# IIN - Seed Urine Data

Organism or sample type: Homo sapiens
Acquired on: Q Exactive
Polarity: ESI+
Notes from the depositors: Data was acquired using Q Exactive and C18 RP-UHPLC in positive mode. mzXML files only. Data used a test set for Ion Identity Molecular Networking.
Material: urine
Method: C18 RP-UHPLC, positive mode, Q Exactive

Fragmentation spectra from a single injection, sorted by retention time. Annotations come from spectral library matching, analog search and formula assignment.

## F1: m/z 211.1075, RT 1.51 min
61.0400 = 5
68.0497 = 1 C4H6N+
70.0653 = 27 C4H8N+
82.0653 = 1
84.0808 = 3 C5H10N+
86.0600 = 13 C4H8NO+
91.0542 = 8 C7H7+
98.0600 = 5 C5H8NO+
114.0548 = 7 C5H8NO2+
121.0283 = 1
122.0599 = 2 C7H8NO+
148.1120 = 2
150.9355 = 1
164.0822 = 2
165.1023 = 3 C9H13N2O+
168.0654 = 6 C8H10NO3+
168.9458 = 4
169.0690 = 1
193.0970 = 1
203.0338 = 2
206.0491 = 1
211.1076 = 100 precursor
Interpretation: Ion formula C10H15N2O3+; adduct and structure open. Estimated probability 1.00.
Ranked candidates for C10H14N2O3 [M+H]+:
Cyclic-Pro-hyp, O=C1C2CC(O)CN2C(=O)C2CCCN12, p=28%
Pelopurin A, O=C1C2CCCN2C(=O)C2(O)CCCN12, p=4%
O=C1C2C(O)CCN2C(=O)C2CCCN12 (in silico), p=4%
not listed, p=64%

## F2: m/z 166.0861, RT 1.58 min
59.0495 = 5 C3H7O+
84.9597 = 15
85.0648 = 6 C5H9O+
93.0699 = 10 C7H9+
96.0444 = 10 C5H6NO+
105.0697 = 6 C8H9+
107.0489 = 5 C7H7O+
107.0854 = 15 C8H11+
119.0855 = 4
120.0807 = 100 C8H10N+
121.0286 = 5 C7H5O2+
121.0758 = 6
123.0915 = 5
124.0421 = 7
124.0506 = 18
125.0709 = 6
138.0546 = 5 C7H8NO2+
139.0869 = 8
142.0603 = 10
148.0392 = 7
148.0756 = 8 C9H10NO+
166.0859 = 19 precursor
Interpretation: Ion C9H12NO2+, likely [M+H]+ of C9H11NO2; structure open. Estimated probability 0.90.
Ranked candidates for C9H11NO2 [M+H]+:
Phenylalanine, NC(Cc1ccccc1)C(=O)O, p=21%
not listed, p=79%

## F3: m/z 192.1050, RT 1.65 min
61.0110 = 25 C2H5S+
61.0400 = 3
69.0701 = 100 C5H9+
70.0734 = 3
73.0650 = 16 C4H9O+
87.0263 = 7 C4H7S+
89.9635 = 2
91.0541 = 5 C7H7+
97.0647 = 28 C6H9O+
101.0418 = 2
115.0753 = 64 C6H11O2+
116.0788 = 2
128.1068 = 1
129.0366 = 3
146.0598 = 3
149.9957 = 2
175.0786 = 86 C8H15O2S+
176.0819 = 4
192.1033 = 1 precursor
Interpretation: Ion formula C8H18NO2S+; adduct and structure open. Estimated probability 1.00.

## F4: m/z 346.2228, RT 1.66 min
57.0339 = 3
60.0811 = 17 C3H10N+
71.0492 = 3
79.0543 = 10 C6H7+
81.0699 = 3
85.0284 = 87 C4H5O2+
93.0698 = 9 C7H9+
95.0490 = 3
97.0648 = 6 C6H9O+
107.0855 = 24 C8H11+
121.1011 = 20 C9H13+
144.1017 = 3
149.0960 = 21 C10H13O+
167.1063 = 16 C10H15O2+
201.1229 = 14
211.0962 = 3
261.1071 = 11
279.1188 = 13
286.1036 = 3
287.0871 = 7
304.1130 = 21
346.2224 = 100 precursor
Interpretation: CAR 10:1;O2, C17H31NO6, [M+H]+; acylcarnitine by its class-specific fragments.

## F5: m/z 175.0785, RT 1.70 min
55.0546 = 1
61.0110 = 22 C2H5S+
69.0701 = 100 C5H9+
70.0734 = 3
73.0286 = 1
73.0650 = 18 C4H9O+
86.0964 = 2
87.0263 = 5 C4H7S+
89.9636 = 5
97.0647 = 14 C6H9O+
101.0421 = 1
107.9741 = 1
115.0753 = 14 C6H11O2+
130.0650 = 3
132.9693 = 2
149.9965 = 1
156.1017 = 1
175.0774 = 2 precursor
Interpretation: Ion formula C8H15O2S+; adduct and structure open. Estimated probability 0.94.

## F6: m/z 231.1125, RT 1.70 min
61.0400 = 2
74.0238 = 6 C2H4NO2+
102.0549 = 3 C4H8NO2+
118.0861 = 4
126.0910 = 1
130.0650 = 16 C9H8N+ indolylmethyl (quinolinium)
143.0730 = 2
144.0807 = 7 C10H10N+
146.0599 = 13 C9H8NO+
154.0650 = 7 C11H8N+
157.0885 = 3
158.0964 = 100 C11H12N+
159.1004 = 5
168.0806 = 19 C12H10N+
170.0966 = 2 C12H12N+
185.1074 = 2 C12H13N2+
188.0704 = 29 C11H10NO2+
189.0737 = 2
196.0758 = 2 C13H10NO+
214.0861 = 26 C13H12NO2+
215.0896 = 2
231.1126 = 14 precursor
Interpretation: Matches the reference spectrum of Tetrahydroharman-3-carboxylic acid. Formula C13H14N2O2, ion [M+H]+, structure c12c([nH]c3ccccc13)C(C)NC(C(=O)O)C2. No standard was run, so an isomer is possible. Belongs to Harmala alkaloids.

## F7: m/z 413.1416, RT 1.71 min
74.0603 = 1 C3H8NO+
120.0654 = 18 C4H10NO3+ (*NC(C(=O)O)C(C)O)
136.0617 = 100 C5H6N5+ protonated adenine
137.0654 = 1
162.0409 = 82 C6H4N5O+
281.0986 = 62 C10H13N6O4+ (*n1cnc2c(NC(=O)NC(C(=O)O)C(C)O)ncnc21)
282.1015 = 1
Interpretation: C15H20N6O8, seen as [M+H]+. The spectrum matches N6-Threonylcarbamoyladenosine, CC(O)C(NC(=O)Nc1ncnc2c1ncn2C1OC(CO)C(O)C1O)C(=O)O (MSI level 2). Compound class: Purine nucleosides.

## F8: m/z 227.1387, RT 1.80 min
68.0497 = 26 C4H6N+
69.0702 = 15 C5H9+
70.0654 = 14 C4H8N+
84.0444 = 24 C4H6NO+
84.9599 = 9
86.0601 = 58 C4H8NO+
86.0964 = 100 C5H12N+
97.0649 = 9 C6H9O+
100.1122 = 9 C6H14N+
102.0552 = 8 C4H8NO2+
114.0661 = 98
130.0498 = 55 C5H8NO3+
153.1386 = 30 C9H17N2+
156.9928 = 15
157.9923 = 10
163.0024 = 25
181.1335 = 41 C10H17N2O+
199.0150 = 7
199.1443 = 10 C10H19N2O2+
209.1304 = 14
209.1655 = 8
227.1398 = 92 precursor
Interpretation: Ion formula C11H19N2O3+; adduct and structure open. Class: Carboxylic acids and derivatives. Estimated probability 0.99.

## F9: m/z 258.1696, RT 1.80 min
60.0813 = 12 C3H10N+
61.0401 = 18
69.0701 = 8 C5H9+
72.0812 = 3
84.0808 = 8 C5H10N+
85.0285 = 100 C4H5O2+
97.0642 = 2
98.0966 = 3
107.0491 = 3
120.0807 = 11 C8H10N+
135.0803 = 4 C9H11O+
153.0906 = 3
172.9812 = 3
177.0289 = 3
181.0224 = 3
181.0860 = 4
184.0529 = 4
199.0958 = 20 C10H15O4+
217.0384 = 14
235.0483 = 8
240.1219 = 2
258.1693 = 43 precursor
Interpretation: [M+H]+ of CAR 6:1, C13H23NO4 (rule-based lipid annotation).

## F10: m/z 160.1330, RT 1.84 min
55.0547 = 4 C4H7+
57.0703 = 7 C4H9+
72.0810 = 6 C4H10N+
72.9373 = 3
76.0394 = 4 C2H6NO2+
85.0648 = 3
90.9476 = 3
97.1012 = 3
98.0235 = 3
98.0600 = 5 C5H8NO+
100.0756 = 8 C5H10NO+
113.9637 = 7
114.0916 = 3
114.1276 = 100 C7H16N+
115.1310 = 4
116.9744 = 5
131.9741 = 4
132.9694 = 24
135.0075 = 3
142.0862 = 8
150.9800 = 15
160.1331 = 3 precursor
Interpretation: Ion formula C8H18NO2+; adduct and structure open. Estimated probability 1.00.

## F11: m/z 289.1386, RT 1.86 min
69.0701 = 3
70.0289 = 17 C3H4NO+
84.0444 = 5 C4H6NO+
86.0964 = 100 C5H12N+
87.0997 = 2
88.0393 = 18 C3H6NO2+
113.0594 = 2
114.0911 = 4 C6H12NO+
129.0657 = 7 C5H9N2O2+
130.0498 = 41 C5H8NO3+
131.0540 = 3
132.0651 = 3
132.1018 = 29 C6H14NO2+
147.0762 = 5 C5H11N2O3+
155.1177 = 5 C8H15N2O+
158.0447 = 13 C6H8NO4+
183.1132 = 3
201.1232 = 18 C9H17N2O3+
225.1235 = 5 C11H17N2O3+
226.1069 = 4 C11H16NO4+
243.1335 = 8 C11H19N2O4+
247.1282 = 7 C10H19N2O5+
Interpretation: Ion C12H21N2O6+, likely [M+H]+ of C12H20N2O6; structure open. Class: Carboxylic acids and derivatives. Estimated probability 0.99.

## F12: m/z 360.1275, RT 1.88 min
61.0399 = 4
72.0809 = 4
85.0283 = 11 C4H5O2+
86.0965 = 4
121.0647 = 26 C8H9O+
130.0501 = 3
141.0178 = 16 C6H5O4+
149.0596 = 100 C9H9O2+
150.0626 = 3
153.0545 = 17 C8H9O3+
158.0961 = 25 C11H12N+
159.0282 = 3
163.0751 = 3
167.0701 = 16 C9H11O3+
170.0575 = 13 C8H10O4+•
183.1129 = 10
183.1489 = 27
184.0971 = 3
185.0809 = 35 C9H13O4+
208.0284 = 4
275.0696 = 9
293.0808 = 3
Interpretation: Ion formula C15H22NO9+; adduct and structure open. Class: Organooxygen compounds. Estimated probability 0.94.

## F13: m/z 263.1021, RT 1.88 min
70.0653 = 4
116.0705 = 30 C5H10NO2+
120.0807 = 26 C8H10N+
130.0650 = 12 C9H8N+
132.0441 = 2
157.0760 = 100 C10H9N2+
158.0600 = 15 C10H8NO+
158.0794 = 4
175.0865 = 55 C10H11N2O+
176.0900 = 2
199.0864 = 2
203.0813 = 21 C11H11N2O2+
204.0847 = 1
217.0972 = 7 C12H13N2O2+
221.0921 = 24 C11H13N2O3+
222.0948 = 1
245.0917 = 8 C13H13N2O3+
263.1022 = 4 precursor
Interpretation: Ion formula C13H15N2O4+; adduct and structure open. Class: Indoles and derivatives. Estimated probability 1.00.

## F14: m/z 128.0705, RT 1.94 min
55.0182 = 4 C3H3O+
55.0547 = 7 C4H7+
57.0339 = 7 C3H5O+
57.0452 = 5
69.0337 = 4 C4H5O+
71.0494 = 5 C4H7O+
81.0335 = 7 C5H5O+
81.0699 = 9
82.0652 = 56 C5H8N+
83.0493 = 10 C5H7O+
83.0603 = 9
84.0443 = 14 C4H6NO+
84.0808 = 22 C5H10N+
86.0600 = 22 C4H8NO+
100.0756 = 24 C5H10NO+
101.0595 = 4 C5H9O2+
109.0284 = 9
109.0476 = 4
110.0599 = 30 C6H8NO+
110.0962 = 5
111.0441 = 7 C6H7O2+
128.0704 = 100 precursor
Interpretation: Ion formula C6H10NO2+; adduct and structure open. Estimated probability 1.00.

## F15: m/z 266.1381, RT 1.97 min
60.0811 = 6 C3H10N+ protonated trimethylamine
84.0444 = 2
85.0284 = 100 C4H5O2+ acylcarnitine marker
86.0317 = 2
91.0541 = 2
105.0334 = 8 C7H5O+ benzoyl
123.0439 = 2 C7H7O2+ (*OC(=O)c1ccccc1)
129.0656 = 1
130.0498 = 11
131.0535 = 1
136.0756 = 2
144.1017 = 2 C7H14NO2+
147.0764 = 1
163.0025 = 2
207.0650 = 18 C11H11O4+ (*CC(CC(=O)O)OC(=O)c1ccccc1)
266.1381 = 24 precursor
Interpretation: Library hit: Benzoyl-carnitine; C14H20NO4; [M]+; c1ccc(C(=O)OC(CC(=O)O)C[N+](C)(C)C)cc1.

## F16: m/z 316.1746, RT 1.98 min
60.0812 = 21 C3H10N+
62.0605 = 5 C2H8NO+
81.0700 = 12 C6H9+
84.0810 = 4 C5H10N+
85.0284 = 100 C4H5O2+
102.0913 = 91 C5H12NO+
105.0337 = 4 C7H5O+
109.0647 = 16 C7H9O+
116.0705 = 17 C5H10NO2+
123.1168 = 19 C9H15+
127.0753 = 7 C7H11O2+
128.1067 = 3
137.0596 = 43 C8H9O2+
144.1015 = 6 C7H14NO2+
149.0596 = 20 C9H9O2+
155.0700 = 5 C8H11O3+
173.1283 = 10
175.0755 = 6
211.0964 = 26 C11H15O4+
239.0905 = 6 C12H15O5+
257.1015 = 8 C12H17O6+
316.1749 = 72 precursor
Interpretation: CAR 8:2;O2, C15H25NO6, [M+H]+; acylcarnitine by its class-specific fragments. The places of the oxygens and of any double bond are not determined.

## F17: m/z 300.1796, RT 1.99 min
60.0812 = 20 C3H10N+
69.0701 = 38 C5H9+
79.0544 = 3
85.0284 = 94 C4H5O2+
86.0317 = 2
86.0965 = 3
93.0698 = 24 C7H9+
95.0492 = 2
97.0647 = 47 C6H9O+
98.0680 = 1
111.0801 = 3
121.0647 = 6 C8H9O+
139.0752 = 21 C8H11O2+
144.1018 = 6 C7H14NO2+
145.0495 = 2
169.0611 = 1
173.0443 = 4 C7H9O5+
223.0964 = 20 C12H15O4+
224.0997 = 1
232.1178 = 11 C10H18NO5+
241.1071 = 5 C12H17O5+
300.1797 = 100 precursor
Interpretation: Level 3: CAR 8:2;O | C15H25NO5 | [M+H]+. Only the carbons, unsaturation and extra oxygens of the chain are known.

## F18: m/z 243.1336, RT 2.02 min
61.0400 = 17
69.0701 = 15 C5H9+
70.0655 = 13 C4H8N+
84.0444 = 61 C4H6NO+
85.0286 = 9 C4H5O2+
86.0964 = 100 C5H12N+
114.0914 = 10 C6H12NO+
116.0705 = 29 C5H10NO2+
119.0858 = 11 C9H11+
129.0657 = 33 C5H9N2O2+
130.0498 = 54 C5H8NO3+
132.1020 = 24 C6H14NO2+
140.0528 = 16
140.0710 = 14 C7H10NO2+
147.0779 = 11
158.9881 = 21
161.0957 = 15
178.9753 = 14
197.1283 = 63 C10H17N2O2+
201.0095 = 9
215.0812 = 18
243.1337 = 9 precursor
Interpretation: Ion formula C11H19N2O4+; adduct and structure open. Class: Carboxylic acids and derivatives. Estimated probability 1.00.

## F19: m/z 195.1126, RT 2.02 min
58.0656 = 8 C3H8N+
70.0653 = 19 C4H8N+
89.0596 = 13
91.0540 = 9 C7H7+
98.0600 = 8 C5H8NO+
98.9865 = 8
116.9971 = 12
120.0443 = 21 C7H6NO+
121.0283 = 100 C7H5O2+
131.0853 = 12
135.0073 = 16
135.0439 = 21 C8H7O2+
135.0801 = 8 C9H11O+
149.0709 = 22 C8H9N2O+
149.0956 = 23
152.9734 = 7
166.0856 = 7 C9H12NO2+
168.1125 = 10
177.0887 = 11
177.1045 = 8
177.9668 = 9
195.1123 = 65 precursor
Interpretation: Ion formula C10H15N2O2+; adduct and structure open. Estimated probability 0.99.

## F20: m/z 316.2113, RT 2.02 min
60.0812 = 11 C3H10N+
62.0604 = 5 C2H8NO+
81.0700 = 10 C6H9+
84.0808 = 4
85.0284 = 59 C4H5O2+
95.0855 = 2
102.0913 = 100 C5H12NO+
103.0947 = 2
109.0647 = 7 C7H9O+
115.0389 = 4 C5H7O3+
116.0705 = 6 C5H10NO2+
123.1167 = 21 C9H15+
127.0753 = 4 C7H11O2+
128.1067 = 4 C7H14NO+
137.0596 = 11 C8H9O2+
144.1017 = 3
149.0597 = 5 C9H9O2+
155.0704 = 2
173.1282 = 5
211.0963 = 18
257.1016 = 5
316.2125 = 40 precursor
Interpretation: [M+H]+ of CAR 9:1;O, C16H29NO5 (rule-based lipid annotation).

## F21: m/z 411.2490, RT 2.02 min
61.0400 = 3
72.0445 = 1
100.0756 = 100 C5H10NO+
101.0790 = 3
129.0912 = 2
129.1021 = 3
157.0858 = 3
169.1335 = 68 C9H17N2O+
170.1371 = 5
175.0972 = 4
246.0440 = 1
269.1485 = 2
294.1698 = 3
309.0031 = 1
392.2281 = 1
393.2382 = 35 C21H33N2O5+
394.2424 = 5
411.2485 = 23 precursor
Interpretation: Ion formula probably C21H35N2O6+. Estimated probability 0.53.

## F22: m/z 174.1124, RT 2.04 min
69.0702 = 4
72.0446 = 1
86.0964 = 100 C5H12N+
87.0996 = 3
89.9636 = 4
113.9638 = 2
128.1069 = 42 C7H14NO+
129.1102 = 2
131.9740 = 1
132.1018 = 15 C6H14NO2+
132.9692 = 2
146.0599 = 1
150.9801 = 1
156.1016 = 2
158.0595 = 1
174.1125 = 2 precursor
Interpretation: Ion formula C8H16NO3+; adduct and structure open. Class: Carboxylic acids and derivatives. Estimated probability 1.00.

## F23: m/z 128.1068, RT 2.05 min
55.0547 = 3
57.0339 = 2
58.0656 = 2
60.0448 = 3
69.0701 = 19 C5H9+
81.0337 = 2
81.0700 = 2
82.0652 = 16 C5H8N+
83.0492 = 4
83.0603 = 4
83.0857 = 1
84.0444 = 4 C4H6NO+
84.0808 = 7 C5H10N+
86.0601 = 7 C4H8NO+
86.0965 = 100 C5H12N+
87.0997 = 3
100.0756 = 7 C5H10NO+
101.0600 = 1
109.0284 = 1
110.0600 = 7
111.0439 = 2
128.1069 = 15 precursor
Interpretation: Ion formula C7H14NO+; adduct and structure open. Estimated probability 1.00. May be an in-source fragment of F22.

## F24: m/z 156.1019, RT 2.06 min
58.0655 = 2
67.0545 = 2
69.0701 = 8 C5H9+
70.0655 = 2
72.9373 = 4
81.0699 = 2
86.0965 = 100 C5H12N+
87.0997 = 3
93.0700 = 2
95.0856 = 2
109.0647 = 2
110.0598 = 2
110.0712 = 16
111.0443 = 2
113.9636 = 5
114.0661 = 36
127.0867 = 2
128.1069 = 21 C7H14NO+
130.0650 = 6
131.9742 = 2
138.0549 = 2
156.1017 = 6 precursor
Interpretation: Ion formula C8H14NO2+; adduct and structure open. Estimated probability 1.00.
Ranked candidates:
N-Acetyl-allo-isoleucine, CCC(C)C(NC(C)=O)C(=O)O as [M+H-H2O]+, p=12%
4-butyl-2-methyl-4H-1,3-oxazol-5-one, CCCCC1N=C(C)OC1=O as [M+H]+, p=7%
N-acetyl-l-leucine, CC(=O)NC(CC(C)C)C(=O)O as [M+H-H2O]+, p=6%
4-[(2S)-butan-2-yl]-2-methyl-4H-1,3-oxazol-5-one, CCC(C)C1N=C(C)OC1=O as [M+H]+, p=5%
2-methyl-4-(2-methylpropyl)-4H-1,3-oxazol-5-one, CC1=NC(CC(C)C)C(=O)O1 as [M+H]+, p=4%
not listed, p=66%

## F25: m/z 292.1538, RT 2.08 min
61.0400 = 1
75.0264 = 1
84.0806 = 2 C5H10N+
85.0283 = 1
122.0267 = 1
130.0499 = 1
132.0839 = 4
147.0802 = 1
163.0899 = 2
164.0380 = 1
173.1197 = 1
202.0856 = 1
211.0852 = 1
212.1070 = 1
232.1330 = 2 C14H18NO2+
246.1486 = 21 C15H20NO2+
247.1541 = 1
248.0902 = 1
256.1323 = 2 C16H18NO2+
274.1432 = 43 C16H20NO3+
275.1456 = 3
292.1537 = 100 precursor
Interpretation: Ion C16H22NO4+, likely [M+H]+ of C16H21NO4; structure open. Estimated probability 0.84.
Ranked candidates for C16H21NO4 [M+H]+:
O=C1CC2CC3C(=O)C4(O)N5CCCC13C4(C2)C(O)CC5, p=21%
O=C1C=C2C(O)(CCCN3CCC4=CCC(O)CC423)CO1, p=4%
not listed, p=75%
